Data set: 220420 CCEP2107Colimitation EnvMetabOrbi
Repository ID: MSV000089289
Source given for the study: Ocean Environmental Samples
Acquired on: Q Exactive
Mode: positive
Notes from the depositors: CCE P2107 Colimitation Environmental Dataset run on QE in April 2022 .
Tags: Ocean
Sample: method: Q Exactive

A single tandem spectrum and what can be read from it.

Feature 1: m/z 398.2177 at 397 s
strong (>30%): 103.0391 [C4H7O3+] 117.0547 [C5H9O3+] 127.0755 [C7H11O2+] 303.1593 [C18H23O4+ (loss of C2H9NO3)] 317.1747 [C19H25O4+ (loss of CH7NO3)] 345.1700 [C20H25O5+ (loss of 2 H2O + NH3)] 363.1427 363.1806 [C20H27O6+ (loss of H2O + NH3)] 381.1915 [C20H29O7+ (loss of NH3)]
medium (5-30%): 115.0756 [C6H11O2+] 229.1227 243.1382 257.1538 [C17H21O2+ (loss of C3H11NO5)] 285.1487 [C18H21O3+ (loss of C2H11NO4)] 287.1279 [C17H19O4+ (loss of C3H13NO3)] 289.1437 [C17H21O4+ (loss of C3H11NO3)] 299.1642 [C19H23O3+ (loss of CH9NO4)] 303.1229 [C17H19O5+ (loss of C3H13NO2)] 317.1383 [C18H21O5+ (loss of C2H11NO2)] 321.1699 [C18H25O5+ (loss of C2H7NO2)] 327.1589 [C20H23O4+ (loss of H9NO3)] 331.1542 [C19H23O5+ (loss of CH9NO2)] 335.1485 [C18H23O6+ (loss of C2H9NO)] 335.1858 [C19H27O5+ (loss of CH5NO2)] 345.1327 349.1275 349.1653 [C19H25O6+ (loss of CH7NO)] 381.1533
Result: Ion C20H32NO7+, likely [M+NH4]+ of C20H28O7; structure open.
